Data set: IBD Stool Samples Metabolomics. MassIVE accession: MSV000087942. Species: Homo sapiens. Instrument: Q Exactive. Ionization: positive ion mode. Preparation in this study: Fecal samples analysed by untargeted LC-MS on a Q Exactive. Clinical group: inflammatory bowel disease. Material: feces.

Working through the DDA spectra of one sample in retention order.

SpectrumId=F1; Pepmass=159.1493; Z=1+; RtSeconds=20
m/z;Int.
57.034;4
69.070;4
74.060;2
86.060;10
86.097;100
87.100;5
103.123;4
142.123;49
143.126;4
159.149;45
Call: Neutral formula C8H18N2O ([M+H]+); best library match C3:0 Cadaverine, SMILES NCCCCCNC(=O)CC.
Assigned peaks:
57.034 C3H5O+
69.070 C5H9+ (C3H10N2O lost)
74.060 C3H8NO+ (C5H11N lost)
86.060 C4H8NO+ (*CNC(=O)CC)
86.097 C5H12N+ (*CCCCCN)
103.123 C5H15N2+ (*NCCCCCN)
142.123 C8H16NO+ (NH3 lost)
159.149 precursor

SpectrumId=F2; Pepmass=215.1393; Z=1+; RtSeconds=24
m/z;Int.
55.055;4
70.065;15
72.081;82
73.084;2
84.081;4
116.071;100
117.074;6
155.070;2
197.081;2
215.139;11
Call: Putatively Valylproline (C10H18N2O3, [M+H]+): CC(C)C(N)C(=O)N1CCCC1C(=O)O. Belongs to Organic acids and derivatives > Carboxylic acids and derivatives.
Assigned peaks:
55.055 C4H7+
70.065 C4H8N+ pyrrolinium (proline/pyrrolidine immonium)
72.081 C4H10N+ valine immonium
84.081 C5H10N+
116.071 C5H10NO2+ (*N1CCCC1C(=O)O)
215.139 precursor

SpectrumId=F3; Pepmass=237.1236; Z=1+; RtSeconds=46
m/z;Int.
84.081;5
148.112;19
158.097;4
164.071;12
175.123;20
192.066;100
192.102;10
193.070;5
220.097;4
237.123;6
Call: Ion formula C12H17N2O3+; adduct and structure open.
Assigned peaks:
84.081 C5H10N+
148.112 C10H14N+ (C2H3NO3 lost)
158.097 C11H12N+ (CH5NO3 lost)
164.071 C9H10NO2+ (C3H7NO lost)
175.123 C11H15N2+ (CH2O3 lost)
192.066 C10H10NO3+ (C2H7N lost)
192.102 C11H14NO2+ (CH3NO lost)
237.123 precursor

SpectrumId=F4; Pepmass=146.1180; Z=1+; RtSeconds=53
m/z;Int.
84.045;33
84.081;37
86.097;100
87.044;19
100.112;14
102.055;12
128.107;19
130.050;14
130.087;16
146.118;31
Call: Ion formula C7H16NO2+; adduct and structure open. Likely class: Carboxylic acids and derivatives.
Assigned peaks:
84.045 C4H6NO+ (C3H10O lost)
84.081 C5H10N+ (C2H6O2 lost)
86.097 C5H12N+ (C2H4O2 lost)
87.044 C4H7O2+ (C3H9N lost)
100.112 C6H14N+ (CH2O2 lost)
102.055 C4H8NO2+ (C3H8 lost)
128.107 C7H14NO+ (H2O lost)
130.087 C6H12NO2+ (CH4 lost)
146.118 precursor

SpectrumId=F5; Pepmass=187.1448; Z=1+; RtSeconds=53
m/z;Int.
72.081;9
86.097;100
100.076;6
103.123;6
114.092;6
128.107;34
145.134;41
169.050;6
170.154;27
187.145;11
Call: Formula C9H18N2O2, ion [M+H]+. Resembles N-(5-acetamidopentyl)acetamide (C(CCNC(C)=O)CCNC(C)=O) but not peak for peak; possibly an isomer. Belongs to Organic acids and derivatives / Carboxylic acids and derivatives.
Assigned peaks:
86.097 C5H12N+
103.123 C5H15N2+ (C4H4O2 lost)
114.092 C6H12NO+ (C3H7NO lost)
128.107 C7H14NO+ (C2H5NO lost)
145.134 C7H17N2O+ (C2H2O lost)
187.145 precursor

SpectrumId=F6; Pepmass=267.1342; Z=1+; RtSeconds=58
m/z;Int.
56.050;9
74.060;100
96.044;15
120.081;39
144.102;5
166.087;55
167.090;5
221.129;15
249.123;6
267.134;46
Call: Putatively H-Thr-Phe-OH (C13H18N2O4, [M+H]+): C(Cc1ccccc1)(NC(=O)C(N)C(C)O)C(=O)O. Belongs to Carboxylic acids and derivatives.
Assigned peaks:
56.050 C3H6N+
74.060 C3H8NO+
120.081 C8H10N+ phenylalanine immonium
166.087 C9H12NO2+ (*NC(Cc1ccccc1)C(=O)O)
221.129 C12H17N2O2+ (CH2O2 lost)
249.123 C13H17N2O3+ (H2O lost)
267.134 precursor

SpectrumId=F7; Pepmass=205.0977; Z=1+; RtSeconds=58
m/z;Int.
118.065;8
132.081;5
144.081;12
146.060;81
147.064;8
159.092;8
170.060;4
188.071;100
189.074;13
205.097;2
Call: [M+H]+, C11H12N2O2, NC(Cc1c[nH]c2ccccc12)C(=O)O, Tryptophan [level 2] Could also be O=C(O)CNCc1c[nH]c2ccccc12. Compound class: Indoles and derivatives.
Assigned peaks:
118.065 C8H8N+ (C3H5NO2 lost)
132.081 C9H10N+ (C2H3NO2 lost)
144.081 C10H10N+ (CH3NO2 lost)
146.060 C9H8NO+ (C2H5NO lost)
159.092 C10H11N2+ (CH2O2 lost)
170.060 C11H8NO+ (H2O + NH3 lost)
188.071 C11H10NO2+ (NH3 lost)
205.097 precursor

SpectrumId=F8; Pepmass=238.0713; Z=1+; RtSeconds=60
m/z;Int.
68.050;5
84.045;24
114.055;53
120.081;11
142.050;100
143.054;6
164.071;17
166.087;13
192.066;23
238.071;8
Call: Ion formula C11H12NO5+; adduct and structure open. Likely class: Carboxylic acids and derivatives.
Assigned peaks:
68.050 C4H6N+
84.045 C4H6NO+
114.055 C5H8NO2+
120.081 C8H10N+
142.050 C6H8NO3+ (C5H4O2 lost)
164.071 C9H10NO2+ (C2H2O3 lost)
166.087 C9H12NO2+ (C2O3 lost)
192.066 C10H10NO3+ (CH2O2 lost)
238.071 precursor

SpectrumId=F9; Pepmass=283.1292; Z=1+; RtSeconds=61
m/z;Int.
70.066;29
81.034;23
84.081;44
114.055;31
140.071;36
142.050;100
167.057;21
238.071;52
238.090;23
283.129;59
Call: Ion formula C13H19N2O5+; adduct and structure open.
Assigned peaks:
70.066 C4H8N+
81.034 C5H5O+
84.081 C5H10N+
114.055 C5H8NO2+
140.071 C7H10NO2+
142.050 C6H8NO3+
238.071 C11H12NO5+ (C2H7N lost)
283.129 precursor

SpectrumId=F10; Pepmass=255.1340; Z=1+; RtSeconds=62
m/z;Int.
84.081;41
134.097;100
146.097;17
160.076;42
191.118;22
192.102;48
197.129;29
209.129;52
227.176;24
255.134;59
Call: Ion formula C12H19N2O4+; adduct and structure open.
Assigned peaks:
84.081 C5H10N+
134.097 C9H12N+
146.097 C10H12N+
160.076 C10H10NO+ (C2H9NO3 lost)
191.118 C11H15N2O+ (CH2O2 + H2O lost)
192.102 C11H14NO2+ (CH5NO2 lost)
197.129 C10H17N2O2+ (C2H2O2 lost)
209.129 C11H17N2O2+ (CH2O2 lost)
255.134 precursor

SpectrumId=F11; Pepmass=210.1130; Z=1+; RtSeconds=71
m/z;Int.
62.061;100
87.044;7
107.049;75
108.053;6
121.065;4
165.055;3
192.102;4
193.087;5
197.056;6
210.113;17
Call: Ion formula C11H16NO3+; adduct and structure open.
Assigned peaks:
62.061 C2H8NO+
87.044 C4H7O2+
107.049 C7H7O+
192.102 C11H14NO2+ (H2O lost)
193.087 C11H13O3+ (NH3 lost)
210.113 precursor

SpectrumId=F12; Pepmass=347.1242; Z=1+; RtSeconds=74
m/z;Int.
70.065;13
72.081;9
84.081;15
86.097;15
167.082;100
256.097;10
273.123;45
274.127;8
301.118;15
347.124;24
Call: Ion formula C17H19N2O6+; adduct and structure open.
Assigned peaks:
70.065 C4H8N+
72.081 C4H10N+
84.081 C5H10N+
86.097 C5H12N+
167.082 C8H11N2O2+
256.097 C15H14NO3+ (C2H5NO3 lost)
273.123 C15H17N2O3+ (C2H2O3 lost)
301.118 C16H17N2O4+ (CH2O2 lost)
347.124 precursor

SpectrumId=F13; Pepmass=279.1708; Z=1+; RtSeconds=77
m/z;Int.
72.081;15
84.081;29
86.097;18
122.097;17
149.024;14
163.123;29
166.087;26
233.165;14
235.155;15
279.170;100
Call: Ion C15H23N2O3+, likely [M+H]+ of C15H22N2O3; structure open.
Assigned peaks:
72.081 C4H10N+
84.081 C5H10N+
86.097 C5H12N+
122.097 C8H12N+
149.024 C8H5O3+
163.123 C10H15N2+
166.087 C9H12NO2+
233.165 C14H21N2O+ (CH2O2 lost)
279.170 precursor

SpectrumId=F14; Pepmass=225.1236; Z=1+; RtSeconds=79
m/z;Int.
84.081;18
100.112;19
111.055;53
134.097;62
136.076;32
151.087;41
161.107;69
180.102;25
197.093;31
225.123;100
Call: Ion C11H17N2O3+, likely [M+H]+ of C11H16N2O3; structure open.
Assigned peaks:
84.081 C5H10N+
100.112 C6H14N+
111.055 C5H7N2O+
134.097 C9H12N+ (C2H5NO3 lost)
136.076 C8H10NO+ (C3H7NO2 lost)
151.087 C8H11N2O+ (C3H6O2 lost)
161.107 C10H13N2+ (CH2O2 + H2O lost)
180.102 C10H14NO2+ (CH3NO lost)
197.093 C9H13N2O3+ (C2H4 lost)
225.123 precursor

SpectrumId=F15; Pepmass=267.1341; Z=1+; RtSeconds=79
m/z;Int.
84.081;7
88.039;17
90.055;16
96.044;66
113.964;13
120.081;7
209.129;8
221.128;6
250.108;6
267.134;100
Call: Ion formula C13H19N2O4+; adduct and structure open. Likely class: Carboxylic acids and derivatives.
Assigned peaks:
84.081 C5H10N+
88.039 C3H6NO2+
90.055 C3H8NO2+
96.044 C5H6NO+
120.081 C8H10N+
209.129 C11H17N2O2+ (C2H2O2 lost)
221.128 C12H17N2O2+ (CH2O2 lost)
250.108 C13H16NO4+ (NH3 lost)
267.134 precursor

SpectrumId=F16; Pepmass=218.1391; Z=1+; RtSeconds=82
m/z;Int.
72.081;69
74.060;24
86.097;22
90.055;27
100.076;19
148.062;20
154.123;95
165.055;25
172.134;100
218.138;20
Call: Ion formula C10H20NO4+; adduct and structure open. Likely class: Carboxylic acids and derivatives.
Assigned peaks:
72.081 C4H10N+
74.060 C3H8NO+
86.097 C5H12N+
90.055 C3H8NO2+
100.076 C5H10NO+
154.123 C9H16NO+ (CH2O2 + H2O lost)
172.134 C9H18NO2+ (CH2O2 lost)
218.138 precursor

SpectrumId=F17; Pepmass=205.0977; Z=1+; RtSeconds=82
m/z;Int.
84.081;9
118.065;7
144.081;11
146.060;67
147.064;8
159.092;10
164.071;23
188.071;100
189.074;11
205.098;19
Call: Tentative: Tryptophan (C11H12N2O2, [M+H]+), NC(Cc1c[nH]c2ccccc12)C(=O)O, or a close isomer. The spectrum does not separate it from O=C(O)CNCc1c[nH]c2ccccc12. Class: Organoheterocyclic compounds / Indoles and derivatives.
Assigned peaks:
118.065 C8H8N+ (C3H5NO2 lost)
144.081 C10H10N+ (CH3NO2 lost)
146.060 C9H8NO+ (C2H5NO lost)
159.092 C10H11N2+ (CH2O2 lost)
188.071 C11H10NO2+ (NH3 lost)
205.098 precursor

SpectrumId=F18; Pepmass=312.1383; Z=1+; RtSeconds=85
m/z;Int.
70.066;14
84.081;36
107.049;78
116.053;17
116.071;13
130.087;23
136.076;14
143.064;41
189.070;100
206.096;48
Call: Ion C14H22N3O3S+, likely [M+H]+ of C14H21N3O3S; structure open. Likely class: Carboxylic acids and derivatives.
Assigned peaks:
70.066 C4H8N+
84.081 C5H10N+
107.049 C7H7O+
116.053 C5H10NS+
116.071 C5H10NO2+
130.087 C6H12NO2+
136.076 C8H10NO+
143.064 C6H11N2S+
189.070 C7H13N2O2S+
206.096 C7H16N3O2S+

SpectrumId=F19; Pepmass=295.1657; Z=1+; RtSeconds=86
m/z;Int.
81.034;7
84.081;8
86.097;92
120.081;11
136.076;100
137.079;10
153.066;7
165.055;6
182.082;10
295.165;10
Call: [M+H]+ of C15H22N2O4: H-Leu-Tyr-OH, CC(C)CC(N)C(=O)NC(Cc1ccc(O)cc1)C(=O)O, or an isomer much like it. Likely class: Carboxylic acids and derivatives.
Assigned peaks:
81.034 C5H5O+
84.081 C5H10N+
86.097 C5H12N+
120.081 C8H10N+
136.076 C8H10NO+
153.066 C7H9N2O2+
165.055 C9H9O3+
182.082 C9H12NO3+
295.165 precursor
Candidates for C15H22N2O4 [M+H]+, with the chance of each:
0.23 H-Leu-Tyr-OH, CC(C)CC(N)C(=O)NC(Cc1ccc(O)cc1)C(=O)O
0.07 Ile-Tyr, CCC(C)C(N)C(=O)NC(Cc1ccc(O)cc1)C(=O)O
0.70 not listed

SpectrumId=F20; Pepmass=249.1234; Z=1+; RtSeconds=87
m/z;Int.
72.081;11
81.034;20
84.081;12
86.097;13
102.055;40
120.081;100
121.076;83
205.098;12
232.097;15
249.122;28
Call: Ion C13H17N2O3+, likely [M+H]+ of C13H16N2O3; structure open. Likely class: Carboxylic acids and derivatives.
Assigned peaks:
72.081 C4H10N+
81.034 C5H5O+
84.081 C5H10N+
86.097 C5H12N+
102.055 C4H8NO2+
120.081 C8H10N+
121.076 C7H9N2+
205.098 C11H13N2O2+ (C2H4O lost)
232.097 C13H14NO3+ (NH3 lost)
249.122 precursor

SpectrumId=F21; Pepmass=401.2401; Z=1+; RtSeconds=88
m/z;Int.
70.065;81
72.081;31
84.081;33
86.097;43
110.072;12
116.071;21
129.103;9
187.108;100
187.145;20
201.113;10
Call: Ion C18H33N4O6+, likely [M+H]+ of C18H32N4O6; structure open.
Assigned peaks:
70.065 C4H8N+
72.081 C4H10N+
84.081 C5H10N+
86.097 C5H12N+
110.072 C5H8N3+
116.071 C5H10NO2+
129.103 C6H13N2O+
187.108 C8H15N2O3+
187.145 C9H19N2O2+

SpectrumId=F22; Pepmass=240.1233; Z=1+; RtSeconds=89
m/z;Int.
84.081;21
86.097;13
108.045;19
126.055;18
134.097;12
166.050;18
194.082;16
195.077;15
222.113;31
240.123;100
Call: Ion formula C12H18NO4+; adduct and structure open.
Assigned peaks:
84.081 C5H10N+
86.097 C5H12N+
108.045 C6H6NO+
126.055 C6H8NO2+
134.097 C9H12N+
166.050 C8H8NO3+ (C4H10O lost)
194.082 C10H12NO3+ (C2H6O lost)
222.113 C12H16NO3+ (H2O lost)
240.123 precursor

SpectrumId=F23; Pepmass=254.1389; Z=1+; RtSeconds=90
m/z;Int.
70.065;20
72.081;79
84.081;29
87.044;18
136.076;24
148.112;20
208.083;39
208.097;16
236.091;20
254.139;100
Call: Ion formula C13H20NO4+; adduct and structure open.
Assigned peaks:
70.065 C4H8N+
72.081 C4H10N+
84.081 C5H10N+
87.044 C4H7O2+
136.076 C8H10NO+
148.112 C10H14N+
208.097 C11H14NO3+ (C2H6O lost)
254.139 precursor

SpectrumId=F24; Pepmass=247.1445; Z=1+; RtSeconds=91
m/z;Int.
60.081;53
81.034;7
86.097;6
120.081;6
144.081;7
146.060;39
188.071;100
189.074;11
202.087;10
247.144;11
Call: [M+H]+ of C14H18N2O2. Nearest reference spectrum Hypaphorine, C[N+](C)(C)C(Cc1c[nH]c2ccccc12)C(=O)[O-]; the fit is partial, so an isomer is as likely. Belongs to Organic acids and derivatives > Carboxylic acids and derivatives.
Assigned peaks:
60.081 C3H10N+
144.081 C10H10N+
146.060 C9H8NO+
188.071 C11H10NO2+ (C3H9N lost)
247.144 precursor

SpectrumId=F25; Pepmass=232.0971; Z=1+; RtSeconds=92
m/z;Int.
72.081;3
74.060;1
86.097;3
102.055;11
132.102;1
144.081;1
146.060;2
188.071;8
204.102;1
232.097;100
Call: Ion formula C13H14NO3+; adduct and structure open.
Assigned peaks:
74.060 C3H8NO+
102.055 C4H8NO2+
144.081 C10H10N+ (C3H4O3 lost)
146.060 C9H8NO+ (C4H6O2 lost)
188.071 C11H10NO2+ (C2H4O lost)
204.102 C12H14NO2+ (CO lost)
232.097 precursor

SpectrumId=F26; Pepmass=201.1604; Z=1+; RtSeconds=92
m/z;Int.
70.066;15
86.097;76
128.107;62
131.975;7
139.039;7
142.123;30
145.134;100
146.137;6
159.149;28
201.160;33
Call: [M+H]+ of C10H20N2O2; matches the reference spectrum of CCC(=O)NCCCCCNC(C)=O.
Assigned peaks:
70.066 C4H8N+
86.097 C5H12N+
128.107 C7H14NO+ (C3H7NO lost)
142.123 C8H16NO+ (*CCCCCNC(=O)CC)
145.134 C7H17N2O+ (*NCCCCCNC(C)=O)
159.149 C8H19N2O+ (C2H2O lost)
201.160 precursor

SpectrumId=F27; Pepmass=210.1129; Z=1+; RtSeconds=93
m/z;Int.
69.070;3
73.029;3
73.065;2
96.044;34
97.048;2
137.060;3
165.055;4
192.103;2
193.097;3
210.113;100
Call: Best ion formula, uncertain: C11H16NO3+.
Assigned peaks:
69.070 C5H9+
73.029 C3H5O2+
73.065 C4H9O+
96.044 C5H6NO+
137.060 C8H9O2+ (C3H7NO lost)
165.055 C9H9O3+ (C2H7N lost)
192.103 C11H14NO2+ (H2O lost)
210.113 precursor

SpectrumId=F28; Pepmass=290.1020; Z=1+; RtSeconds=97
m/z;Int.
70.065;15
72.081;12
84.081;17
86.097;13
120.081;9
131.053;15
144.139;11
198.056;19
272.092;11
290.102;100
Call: Best ion formula, uncertain: C15H16NO5+.
Assigned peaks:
70.065 C4H8N+
72.081 C4H10N+
84.081 C5H10N+
120.081 C8H10N+
198.056 C12H8NO2+ (C3H8O3 lost)
272.092 C15H14NO4+ (H2O lost)
290.102 precursor

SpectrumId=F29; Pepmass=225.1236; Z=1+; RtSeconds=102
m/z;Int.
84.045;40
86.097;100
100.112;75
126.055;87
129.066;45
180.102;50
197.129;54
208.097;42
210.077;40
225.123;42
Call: Best ion formula, uncertain: C11H17N2O3+.
Assigned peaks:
84.045 C4H6NO+
86.097 C5H12N+
100.112 C6H14N+
126.055 C6H8NO2+ (C5H9NO lost)
129.066 C5H9N2O2+ (C6H8O lost)
180.102 C10H14NO2+ (CH3NO lost)
197.129 C10H17N2O2+ (CO lost)
208.097 C11H14NO3+ (NH3 lost)
225.123 precursor

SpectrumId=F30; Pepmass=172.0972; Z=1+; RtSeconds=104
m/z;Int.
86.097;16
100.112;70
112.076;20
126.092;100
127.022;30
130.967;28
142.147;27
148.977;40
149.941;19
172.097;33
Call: Ion formula C8H14NO3+; adduct and structure open.
Assigned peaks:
86.097 C5H12N+ (C3H2O3 lost)
100.112 C6H14N+ (C2O3 lost)
112.076 C6H10NO+ (C2H4O2 lost)
126.092 C7H12NO+ (CH2O2 lost)
172.097 precursor

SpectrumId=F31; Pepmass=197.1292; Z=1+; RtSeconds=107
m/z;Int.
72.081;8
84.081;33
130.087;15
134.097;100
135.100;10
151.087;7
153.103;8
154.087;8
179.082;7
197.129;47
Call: Ion formula C10H17N2O2+; adduct and structure open. Likely class: Carboxylic acids and derivatives. May be an in-source fragment.
Assigned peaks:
72.081 C4H10N+
84.081 C5H10N+
130.087 C6H12NO2+ (C4H5N lost)
134.097 C9H12N+ (CH5NO2 lost)
151.087 C8H11N2O+ (C2H6O lost)
153.103 C8H13N2O+ (C2H4O lost)
154.087 C8H12NO2+ (C2H5N lost)
197.129 precursor

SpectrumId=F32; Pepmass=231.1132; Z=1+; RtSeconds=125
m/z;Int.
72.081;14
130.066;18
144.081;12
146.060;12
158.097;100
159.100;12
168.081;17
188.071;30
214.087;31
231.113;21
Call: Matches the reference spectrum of Tetrahydroharman-3-carboxylic acid. Formula C13H14N2O2, ion [M+H]+, structure CC1NC(C(=O)O)Cc2c1[nH]c1ccccc21. (Alkaloids and derivatives / Harmala alkaloids).
Assigned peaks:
130.066 C9H8N+ indolylmethyl (quinolinium)
144.081 C10H10N+ (C3H5NO2 lost)
146.060 C9H8NO+ (C4H7NO lost)
158.097 C11H12N+ (C2H3NO2 lost)
168.081 C12H10N+ (CH5NO2 lost)
188.071 C11H10NO2+ (C2H5N lost)
214.087 C13H12NO2+ (NH3 lost)
231.113 precursor

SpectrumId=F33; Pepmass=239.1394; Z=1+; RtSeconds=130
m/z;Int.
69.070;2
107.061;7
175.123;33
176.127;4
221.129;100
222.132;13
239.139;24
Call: Ion C12H19N2O3+, likely [M+H]+ of C12H18N2O3; structure open. Likely class: Carboxylic acids and derivatives.
Assigned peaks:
107.061 C6H7N2+
175.123 C11H15N2+ (CH2O2 + H2O lost)
221.129 C12H17N2O2+ (H2O lost)
239.139 precursor

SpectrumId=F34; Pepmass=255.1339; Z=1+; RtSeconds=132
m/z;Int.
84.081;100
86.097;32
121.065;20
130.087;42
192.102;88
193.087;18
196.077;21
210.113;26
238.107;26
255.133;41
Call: Ion C12H19N2O4+, likely [M+H]+ of C12H18N2O4; structure open. Likely class: Carboxylic acids and derivatives.
Assigned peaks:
84.081 C5H10N+
86.097 C5H12N+
121.065 C8H9O+
130.087 C6H12NO2+
192.102 C11H14NO2+ (CH5NO2 lost)
193.087 C11H13O3+ (CH6N2O lost)
210.113 C11H16NO3+ (CH3NO lost)
238.107 C12H16NO4+ (NH3 lost)
255.133 precursor
Candidates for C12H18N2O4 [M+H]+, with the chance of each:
0.18 Furosine, NC(CCCCNCC(=O)c1ccco1)C(=O)O
0.08 Pyridosine, Cc1cc(=O)c(O)cn1CCCCC(N)C(=O)O
0.03 2-amino-6-[[2-(furan-2-yl)acetyl]amino]hexanoic acid, NC(CCCCNC(=O)Cc1ccco1)C(=O)O
0.71 not listed

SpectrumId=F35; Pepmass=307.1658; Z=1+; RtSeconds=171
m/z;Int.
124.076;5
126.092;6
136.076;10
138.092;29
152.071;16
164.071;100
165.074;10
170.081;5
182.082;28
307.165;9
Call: Ion formula C16H23N2O4+; adduct and structure open.
Assigned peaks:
124.076 C7H10NO+
126.092 C7H12NO+
136.076 C8H10NO+
138.092 C8H12NO+
152.071 C8H10NO2+
164.071 C9H10NO2+
170.081 C8H12NO3+
182.082 C9H12NO3+
307.165 precursor

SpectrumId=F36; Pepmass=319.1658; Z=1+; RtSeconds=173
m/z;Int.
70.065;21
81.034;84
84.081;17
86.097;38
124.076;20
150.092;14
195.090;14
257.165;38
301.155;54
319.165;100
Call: Ion C17H23N2O4+, likely [M+H]+ of C17H22N2O4; structure open.
Assigned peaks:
70.065 C4H8N+
81.034 C5H5O+
84.081 C5H10N+
86.097 C5H12N+
124.076 C7H10NO+
150.092 C9H12NO+
195.090 C10H13NO3+•
257.165 C16H21N2O+ (CH2O3 lost)
301.155 C17H21N2O3+ (H2O lost)
319.165 precursor

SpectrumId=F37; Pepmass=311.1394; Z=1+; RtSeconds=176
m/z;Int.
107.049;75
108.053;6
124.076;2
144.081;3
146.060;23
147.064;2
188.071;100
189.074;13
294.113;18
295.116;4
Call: [M+H]+ of C18H18N2O3; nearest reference O=C(O)C(Cc1c[nH]c2ccccc12)NCc1ccccc1O, or a close isomer.
Assigned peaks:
107.049 C7H7O+
144.081 C10H10N+
146.060 C9H8NO+
188.071 C11H10NO2+
294.113 C18H16NO3+ (NH3 lost)

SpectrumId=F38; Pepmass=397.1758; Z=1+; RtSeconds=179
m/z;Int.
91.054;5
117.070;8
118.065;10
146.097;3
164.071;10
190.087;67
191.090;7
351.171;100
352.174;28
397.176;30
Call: [M+H]+ of C22H24N2O5. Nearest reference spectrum Benazeprilat, O=C(O)CN1C(=O)C(NC(CCc2ccccc2)C(=O)O)CCc2ccccc21; the fit is partial, so an isomer is as likely. Belongs to Organic acids and derivatives > Carboxylic acids and derivatives.
Assigned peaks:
91.054 C7H7+
117.070 C9H9+
118.065 C8H8N+
146.097 C10H12N+
164.071 C9H10NO2+
190.087 C11H12NO2+
351.171 C21H23N2O3+ (CH2O2 lost)
397.176 precursor
